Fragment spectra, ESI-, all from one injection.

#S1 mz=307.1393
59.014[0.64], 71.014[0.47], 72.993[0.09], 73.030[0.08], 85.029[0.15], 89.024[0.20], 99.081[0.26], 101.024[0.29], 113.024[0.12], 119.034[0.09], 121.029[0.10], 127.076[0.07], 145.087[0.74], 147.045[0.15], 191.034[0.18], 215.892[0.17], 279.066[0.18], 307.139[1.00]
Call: Composition C13H23O8-; not identified further. Likely class: Fatty Acyls. Estimated probability 1.00.
Peak assignments: 59.014: C2H3O2-; 71.014: C3H3O2-; 72.993: C2HO3-; 73.030: C3H5O2-; 85.029: C4H5O2-; 89.024: C3H5O3-; 99.081: C6H11O-; 101.024: C4H5O3-; 113.024: C5H5O3-; 119.034: C4H7O4-; 121.029: C7H5O2-; 127.076: C7H11O2-; 145.087: C7H13O3-; 147.045: C9H7O2-; 191.034: C10H7O4-; 307.139: C13H23O8- precursor

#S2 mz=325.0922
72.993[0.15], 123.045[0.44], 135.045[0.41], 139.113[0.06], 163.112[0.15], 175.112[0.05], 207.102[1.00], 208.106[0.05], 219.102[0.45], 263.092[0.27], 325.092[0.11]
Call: Ion C15H17O8-, likely [M-H]- of C15H18O8; structure open. Estimated probability 0.99.
Peak assignments: 72.993: C2HO3-; 123.045: C7H7O2-; 135.045: C8H7O2-; 163.112: C11H15O-; 175.112: C12H15O-; 207.102: C12H15O3-; 219.102: C13H15O3-; 263.092: C14H15O5-; 325.092: C15H17O8- precursor

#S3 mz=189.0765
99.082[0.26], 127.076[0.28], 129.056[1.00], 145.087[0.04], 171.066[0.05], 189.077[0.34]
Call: Composition C8H13O5-; not identified further. Estimated probability 1.00.
Peak assignments: 99.082: C6H11O-; 127.076: C7H11O2-; 129.056: C6H9O3-; 145.087: C7H13O3-; 171.066: C8H11O4-; 189.077: C8H13O5- precursor

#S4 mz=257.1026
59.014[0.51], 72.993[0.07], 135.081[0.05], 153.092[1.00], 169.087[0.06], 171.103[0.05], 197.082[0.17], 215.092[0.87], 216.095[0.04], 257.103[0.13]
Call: Composition C12H17O6-; not identified further. Estimated probability 1.00.
Peak assignments: 59.014: C2H3O2-; 72.993: C2HO3-; 135.081: C9H11O-; 153.092: C9H13O2-; 169.087: C9H13O3-; 171.103: C9H15O3-; 197.082: C10H13O4-; 215.092: C10H15O5-; 257.103: C12H17O6- precursor

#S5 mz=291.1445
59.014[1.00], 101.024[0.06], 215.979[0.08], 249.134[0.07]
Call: Composition C13H23O7-; not identified further. Likely class: Fatty Acyls. Estimated probability 1.00.
Peak assignments: 59.014: C2H3O2-; 101.024: C4H5O3-; 249.134: C11H21O6-

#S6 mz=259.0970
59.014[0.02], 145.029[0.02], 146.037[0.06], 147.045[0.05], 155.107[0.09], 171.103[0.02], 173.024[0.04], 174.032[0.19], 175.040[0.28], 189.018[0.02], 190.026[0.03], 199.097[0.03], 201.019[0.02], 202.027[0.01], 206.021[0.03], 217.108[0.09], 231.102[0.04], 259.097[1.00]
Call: Ion C15H15O4-, likely [M-H]- of C15H16O4; structure open. Estimated probability 0.99.
Candidates for C15H16O4 [M-H]-, with the chance of each: 7-hydroxy-4-(4-methyl-2-oxopentyl)chromen-2-one, CC(C)CC(=O)Cc1cc(=O)oc2cc(O)ccc12 (7%); (4-methyl-2-oxochromen-6-yl) 3-methylbutanoate, Cc1cc(=O)oc2ccc(OC(=O)CC(C)C)cc12 (5%); none of these (88%)
Peak assignments: 59.014: C2H3O2-; 145.029: C9H5O2-; 146.037: C9H6O2-•; 147.045: C9H7O2-; 174.032: C10H6O3-•; 175.040: C10H7O3-; 190.026: C10H6O4-•; 231.102: C14H15O3-; 259.097: C15H15O4- precursor

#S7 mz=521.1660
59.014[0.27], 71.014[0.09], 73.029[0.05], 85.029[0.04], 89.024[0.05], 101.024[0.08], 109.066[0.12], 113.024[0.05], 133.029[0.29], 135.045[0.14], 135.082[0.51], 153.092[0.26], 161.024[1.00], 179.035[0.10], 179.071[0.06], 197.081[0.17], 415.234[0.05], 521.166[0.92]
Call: Ion C25H29O12-, likely [M-H]- of C25H30O12; structure open. Estimated probability 0.99.
Candidates for C25H30O12 [M-H]-, with the chance of each: CC1CCC2C(C(=O)O)=COC(OC3OC(CO)C(O)C(O)C3OC(=O)C=Cc3ccc(O)c(O)c3)C12 (in silico) (9%); CC1CCC2C(C(=O)O)=COC(OC3OC(COC(=O)C=Cc4ccc(O)c(O)c4)C(O)C(O)C3O)C12 (in silico) (7%); none of these (84%)
Peak assignments: 59.014: C2H3O2-; 71.014: C3H3O2-; 73.029: C3H5O2-; 85.029: C4H5O2-; 89.024: C3H5O3-; 101.024: C4H5O3-; 109.066: C7H9O-; 113.024: C5H5O3-; 133.029: C8H5O2-; 135.045: C8H7O2-; 135.082: C9H11O-; 153.092: C9H13O2-; 161.024: C9H5O3-; 179.035: C9H7O4-; 179.071: C10H11O3-; 197.081: C10H13O4-; 521.166: C25H29O12- precursor

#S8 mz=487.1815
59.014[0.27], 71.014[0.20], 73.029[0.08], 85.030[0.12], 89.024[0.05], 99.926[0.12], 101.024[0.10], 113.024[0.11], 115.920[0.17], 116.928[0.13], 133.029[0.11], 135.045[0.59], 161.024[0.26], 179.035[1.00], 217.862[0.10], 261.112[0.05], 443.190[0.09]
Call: Composition C22H31O12-; not identified further. Estimated probability 0.99.
Peak assignments: 59.014: C2H3O2-; 71.014: C3H3O2-; 73.029: C3H5O2-; 85.030: C4H5O2-; 89.024: C3H5O3-; 101.024: C4H5O3-; 113.024: C5H5O3-; 133.029: C8H5O2-; 135.045: C8H7O2-; 161.024: C9H5O3-; 179.035: C9H7O4-

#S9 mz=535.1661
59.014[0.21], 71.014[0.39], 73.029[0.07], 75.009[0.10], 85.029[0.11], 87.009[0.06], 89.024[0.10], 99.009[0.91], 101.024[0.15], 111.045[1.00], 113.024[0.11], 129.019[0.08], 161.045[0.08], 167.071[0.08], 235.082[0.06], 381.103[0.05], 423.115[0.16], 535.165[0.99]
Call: Composition C22H31O15-; not identified further. Estimated probability 0.98.
Peak assignments: 59.014: C2H3O2-; 71.014: C3H3O2-; 73.029: C3H5O2-; 75.009: C2H3O3-; 85.029: C4H5O2-; 87.009: C3H3O3-; 89.024: C3H5O3-; 99.009: C4H3O3-; 101.024: C4H5O3-; 111.045: C6H7O2-; 113.024: C5H5O3-; 129.019: C5H5O4-; 161.045: C6H9O5-; 167.071: C9H11O3-; 235.082: C9H15O7-; 381.103: C14H21O12-; 423.115: C16H23O13-; 535.165: C22H31O15- precursor

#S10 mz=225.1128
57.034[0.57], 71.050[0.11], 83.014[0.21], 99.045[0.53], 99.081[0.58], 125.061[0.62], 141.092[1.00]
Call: Composition C12H17O4-; not identified further. Likely class: Organooxygen compounds. Estimated probability 1.00.
Peak assignments: 57.034: C3H5O-; 71.050: C4H7O-; 83.014: C4H3O2-; 99.045: C5H7O2-; 99.081: C6H11O-; 125.061: C7H9O2-; 141.092: C8H13O2-

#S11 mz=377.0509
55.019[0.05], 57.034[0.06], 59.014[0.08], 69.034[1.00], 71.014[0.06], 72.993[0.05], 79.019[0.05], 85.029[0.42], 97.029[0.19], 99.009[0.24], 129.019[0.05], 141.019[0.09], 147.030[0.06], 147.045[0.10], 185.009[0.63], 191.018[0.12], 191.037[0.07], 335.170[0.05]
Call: Best ion formula, uncertain: C17H13O10-. Estimated probability 0.80.
Peak assignments: 55.019: C3H3O-; 57.034: C3H5O-; 59.014: C2H3O2-; 69.034: C4H5O-; 71.014: C3H3O2-; 72.993: C2HO3-; 79.019: C5H3O-; 85.029: C4H5O2-; 97.029: C5H5O2-; 99.009: C4H3O3-; 129.019: C5H5O4-; 141.019: C6H5O4-; 147.030: C5H7O5-; 147.045: C9H7O2-; 185.009: C7H5O6-

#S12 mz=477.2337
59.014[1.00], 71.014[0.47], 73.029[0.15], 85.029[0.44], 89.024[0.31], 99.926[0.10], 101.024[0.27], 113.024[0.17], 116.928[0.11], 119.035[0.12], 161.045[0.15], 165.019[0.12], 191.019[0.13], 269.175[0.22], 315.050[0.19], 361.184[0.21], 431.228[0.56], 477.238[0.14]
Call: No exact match. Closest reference: icariside B5, CC1=CC(=O)CC(C)(C)C1(O)CCC(C)OC1OC(CO)C(O)C(O)C1O ([M+HCOO]- 433.2079), shifted by +44.0262 (+C2H4O). So [M+HCOO]- of C21H36O9. The scaffold is a hypothesis. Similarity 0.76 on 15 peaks.
Peak assignments: 59.014: C2H3O2-; 71.014: C3H3O2-; 73.029: C3H5O2-; 85.029: C4H5O2-; 89.024: C3H5O3-; 101.024: C4H5O3-; 113.024: C5H5O3-; 119.035: C4H7O4-; 161.045: C6H9O5-; 269.175: C15H25O4-; 431.228: C21H35O9-; 477.238: C22H37O11- precursor

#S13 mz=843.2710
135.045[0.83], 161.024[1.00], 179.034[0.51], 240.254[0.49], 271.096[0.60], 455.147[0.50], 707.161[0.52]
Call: Unassigned.

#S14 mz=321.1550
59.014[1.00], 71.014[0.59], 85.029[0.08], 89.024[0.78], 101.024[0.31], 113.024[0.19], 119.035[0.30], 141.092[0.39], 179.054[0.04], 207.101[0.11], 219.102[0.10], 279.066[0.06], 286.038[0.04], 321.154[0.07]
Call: Ion C14H25O8-, likely [M-H]- of C14H26O8; structure open. Estimated probability 0.98.
Peak assignments: 59.014: C2H3O2-; 71.014: C3H3O2-; 85.029: C4H5O2-; 89.024: C3H5O3-; 101.024: C4H5O3-; 113.024: C5H5O3-; 119.035: C4H7O4-; 141.092: C8H13O2-; 207.101: C12H15O3-; 219.102: C13H15O3-; 321.154: C14H25O8- precursor

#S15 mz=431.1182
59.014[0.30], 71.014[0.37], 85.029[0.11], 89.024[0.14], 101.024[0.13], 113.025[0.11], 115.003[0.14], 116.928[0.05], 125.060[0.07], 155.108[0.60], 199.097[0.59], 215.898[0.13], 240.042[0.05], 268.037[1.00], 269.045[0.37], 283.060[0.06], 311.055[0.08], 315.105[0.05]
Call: Best formula C18H24O12 as [M-H]-; not identified further.
Peak assignments: 59.014: C2H3O2-; 71.014: C3H3O2-; 85.029: C4H5O2-; 89.024: C3H5O3-; 101.024: C4H5O3-; 113.025: C5H5O3-; 115.003: C4H3O4-; 125.060: C7H9O2-; 155.108: C9H15O2-; 199.097: C10H15O4-; 268.037: C15H8O5-•; 269.045: C15H9O5-; 283.060: C16H11O5-; 311.055: C17H11O6-

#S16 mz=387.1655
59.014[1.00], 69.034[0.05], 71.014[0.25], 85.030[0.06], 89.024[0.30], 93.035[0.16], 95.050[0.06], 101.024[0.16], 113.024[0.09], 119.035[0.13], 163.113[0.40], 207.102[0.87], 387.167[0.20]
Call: Ion C18H27O9-, likely [M-H]- of C18H28O9; structure open. Likely class: Fatty Acyls. Estimated probability 0.96.
Candidates for C18H28O9 [M-H]-, with the chance of each: 12:4+3O fatty acyl hexoside, O=C(O)CC1CCC(=O)C1CC=CCCOC1OC(CO)C(O)C(O)C1O (30%); CC=CC(CC1C(=O)CCC1CC(=O)O)OC1OC(CO)C(O)C(O)C1O (7%); beta-Glucopyranosyl-11-hydroxyjasmonic acid, CC(C=CCC1C(=O)CCC1CC(=O)O)OC1OC(CO)C(O)C(O)C1O (5%); O=C(O)CC1CCC(=O)C1CC=CCCOC1C(CO)OC(O)C(O)C1O (4%); CCC=CCC1C(=O)CC(OC2OC(CO)C(O)C(O)C2O)C1CC(=O)O (4%); none of these (50%)
Peak assignments: 59.014: C2H3O2-; 69.034: C4H5O-; 71.014: C3H3O2-; 85.030: C4H5O2-; 89.024: C3H5O3-; 93.035: C6H5O-; 95.050: C6H7O-; 101.024: C4H5O3-; 113.024: C5H5O3-; 119.035: C4H7O4-; 163.113: C11H15O-; 207.102: C12H15O3-; 387.167: C18H27O9- precursor

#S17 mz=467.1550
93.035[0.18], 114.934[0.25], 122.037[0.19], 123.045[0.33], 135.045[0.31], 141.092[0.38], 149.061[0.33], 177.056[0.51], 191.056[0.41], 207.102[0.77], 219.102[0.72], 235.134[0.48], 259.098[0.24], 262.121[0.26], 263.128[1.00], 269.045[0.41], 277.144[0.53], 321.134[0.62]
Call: Best ion formula, uncertain: C22H27O11-. Estimated probability 0.81.
Peak assignments: 93.035: C6H5O-; 122.037: C7H6O2-•; 123.045: C7H7O2-; 135.045: C8H7O2-; 141.092: C8H13O2-; 149.061: C9H9O2-; 177.056: C10H9O3-; 191.056: C7H11O6-; 207.102: C12H15O3-; 219.102: C13H15O3-; 235.134: C14H19O3-; 259.098: C15H15O4-; 262.121: C15H18O4-•; 263.128: C15H19O4-; 277.144: C16H21O4-; 321.134: C17H21O6-

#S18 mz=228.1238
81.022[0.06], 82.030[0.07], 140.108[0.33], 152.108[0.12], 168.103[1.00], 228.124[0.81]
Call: Composition C11H18NO4-; not identified further. Estimated probability 0.98.
Peak assignments: 82.030: C4H4NO-; 140.108: C8H14NO-; 152.108: C9H14NO-; 168.103: C9H14NO2-; 228.124: C11H18NO4- precursor

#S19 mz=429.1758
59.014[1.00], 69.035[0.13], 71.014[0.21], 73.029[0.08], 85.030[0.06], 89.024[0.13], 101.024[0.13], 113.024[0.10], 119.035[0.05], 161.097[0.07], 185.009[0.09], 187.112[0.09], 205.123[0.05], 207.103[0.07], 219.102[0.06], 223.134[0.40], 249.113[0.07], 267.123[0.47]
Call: Composition C20H29O10-; not identified further. Estimated probability 1.00.
Peak assignments: 59.014: C2H3O2-; 69.035: C4H5O-; 71.014: C3H3O2-; 73.029: C3H5O2-; 85.030: C4H5O2-; 89.024: C3H5O3-; 101.024: C4H5O3-; 113.024: C5H5O3-; 119.035: C4H7O4-; 161.097: C11H13O-; 185.009: C7H5O6-; 187.112: C13H15O-; 205.123: C13H17O2-; 207.103: C12H15O3-; 219.102: C13H15O3-; 223.134: C13H19O3-; 249.113: C14H17O4-; 267.123: C14H19O5-

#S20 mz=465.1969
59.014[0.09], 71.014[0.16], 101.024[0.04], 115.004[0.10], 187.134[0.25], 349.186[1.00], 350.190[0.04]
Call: Composition C20H33O12-; not identified further. Estimated probability 1.00.
Peak assignments: 59.014: C2H3O2-; 71.014: C3H3O2-; 101.024: C4H5O3-; 115.004: C4H3O4-; 187.134: C10H19O3-; 349.186: C16H29O8-

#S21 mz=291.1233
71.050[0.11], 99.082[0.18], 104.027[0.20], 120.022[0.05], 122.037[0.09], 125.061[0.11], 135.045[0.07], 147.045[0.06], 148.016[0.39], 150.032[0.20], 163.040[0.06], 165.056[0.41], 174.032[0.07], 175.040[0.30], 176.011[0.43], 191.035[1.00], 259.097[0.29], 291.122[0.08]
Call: Composition C16H19O5-; not identified further. Estimated probability 1.00.
Peak assignments: 71.050: C4H7O-; 99.082: C6H11O-; 104.027: C7H4O-•; 125.061: C7H9O2-; 135.045: C8H7O2-; 147.045: C9H7O2-; 150.032: C8H6O3-•; 163.040: C9H7O3-; 165.056: C9H9O3-; 175.040: C10H7O3-; 191.035: C10H7O4-; 259.097: C15H15O4-; 291.122: C16H19O5- precursor

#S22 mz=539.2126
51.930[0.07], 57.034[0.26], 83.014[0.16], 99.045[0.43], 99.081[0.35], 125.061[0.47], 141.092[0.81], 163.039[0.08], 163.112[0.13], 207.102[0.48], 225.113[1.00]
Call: Composition C26H35O12-; not identified further. Estimated probability 0.97.
Peak assignments: 57.034: C3H5O-; 83.014: C4H3O2-; 99.045: C5H7O2-; 99.081: C6H11O-; 125.061: C7H9O2-; 141.092: C8H13O2-; 163.039: C9H7O3-; 163.112: C11H15O-; 207.102: C12H15O3-; 225.113: C12H17O4-

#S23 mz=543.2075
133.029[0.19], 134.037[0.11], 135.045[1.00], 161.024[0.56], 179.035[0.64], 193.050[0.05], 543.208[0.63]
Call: Composition C25H35O13-; not identified further. Estimated probability 1.00.
Peak assignments: 133.029: C8H5O2-; 134.037: C8H6O2-•; 135.045: C8H7O2-; 161.024: C9H5O3-; 179.035: C9H7O4-; 193.050: C10H9O4-; 543.208: C25H35O13- precursor

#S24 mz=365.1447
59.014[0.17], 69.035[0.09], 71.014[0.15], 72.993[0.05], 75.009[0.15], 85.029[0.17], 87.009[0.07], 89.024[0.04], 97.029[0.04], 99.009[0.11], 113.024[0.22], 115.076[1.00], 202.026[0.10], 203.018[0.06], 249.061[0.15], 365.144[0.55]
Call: Ion C15H25O10-, likely [M-H]- of C15H26O10; structure open. Likely class: Fatty Acyls. Estimated probability 0.98.
Peak assignments: 59.014: C2H3O2-; 69.035: C4H5O-; 71.014: C3H3O2-; 72.993: C2HO3-; 75.009: C2H3O3-; 85.029: C4H5O2-; 87.009: C3H3O3-; 89.024: C3H5O3-; 97.029: C5H5O2-; 99.009: C4H3O3-; 113.024: C5H5O3-; 115.076: C6H11O2-; 249.061: C9H13O8-; 365.144: C15H25O10- precursor

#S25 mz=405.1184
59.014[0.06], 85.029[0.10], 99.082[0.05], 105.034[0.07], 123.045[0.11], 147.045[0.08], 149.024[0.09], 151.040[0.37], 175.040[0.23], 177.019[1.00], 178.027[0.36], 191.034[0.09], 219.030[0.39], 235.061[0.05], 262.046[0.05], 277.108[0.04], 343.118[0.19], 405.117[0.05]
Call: Ion C20H21O9-, likely [M-H]- of C20H22O9; structure open. Estimated probability 0.97.
Peak assignments: 59.014: C2H3O2-; 85.029: C4H5O2-; 99.082: C6H11O-; 105.034: C7H5O-; 123.045: C7H7O2-; 147.045: C9H7O2-; 149.024: C8H5O3-; 151.040: C8H7O3-; 175.040: C10H7O3-; 177.019: C9H5O4-; 178.027: C9H6O4-•; 191.034: C10H7O4-; 219.030: C11H7O5-; 235.061: C12H11O5-; 277.108: C15H17O5-; 343.118: C19H19O6-; 405.117: C20H21O9- precursor

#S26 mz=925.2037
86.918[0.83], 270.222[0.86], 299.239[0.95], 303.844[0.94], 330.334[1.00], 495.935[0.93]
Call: No annotation.

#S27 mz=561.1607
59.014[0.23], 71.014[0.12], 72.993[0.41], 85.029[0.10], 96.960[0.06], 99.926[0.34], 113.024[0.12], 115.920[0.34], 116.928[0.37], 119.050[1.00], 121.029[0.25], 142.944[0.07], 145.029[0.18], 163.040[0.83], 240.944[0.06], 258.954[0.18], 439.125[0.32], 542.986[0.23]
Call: Composition C27H29O13-; not identified further. Estimated probability 1.00.
Peak assignments: 59.014: C2H3O2-; 71.014: C3H3O2-; 72.993: C2HO3-; 85.029: C4H5O2-; 113.024: C5H5O3-; 119.050: C8H7O-; 121.029: C7H5O2-; 145.029: C9H5O2-; 163.040: C9H7O3-; 439.125: C20H23O11-

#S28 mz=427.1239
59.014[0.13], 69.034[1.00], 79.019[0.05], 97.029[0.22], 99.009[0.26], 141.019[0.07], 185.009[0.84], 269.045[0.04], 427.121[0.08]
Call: Best formula C19H24O11 as [M-H]-; not identified further.
Peak assignments: 59.014: C2H3O2-; 69.034: C4H5O-; 79.019: C5H3O-; 97.029: C5H5O2-; 99.009: C4H3O3-; 141.019: C6H5O4-; 185.009: C7H5O6-; 427.121: C19H23O11- precursor

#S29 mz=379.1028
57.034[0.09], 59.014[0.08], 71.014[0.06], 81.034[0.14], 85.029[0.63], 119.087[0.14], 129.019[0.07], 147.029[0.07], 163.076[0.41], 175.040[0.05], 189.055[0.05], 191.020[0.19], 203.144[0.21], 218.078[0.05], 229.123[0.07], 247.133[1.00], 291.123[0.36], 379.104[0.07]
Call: Best ion formula, uncertain: C18H19O9-. Estimated probability 0.61.
Peak assignments: 57.034: C3H5O-; 59.014: C2H3O2-; 71.014: C3H3O2-; 81.034: C5H5O-; 85.029: C4H5O2-; 119.087: C9H11-; 129.019: C5H5O4-; 147.029: C5H7O5-; 163.076: C10H11O2-; 175.040: C10H7O3-; 189.055: C11H9O3-; 191.020: C6H7O7-; 229.123: C15H17O2-; 247.133: C15H19O3-; 291.123: C16H19O5-; 379.104: C18H19O9- precursor
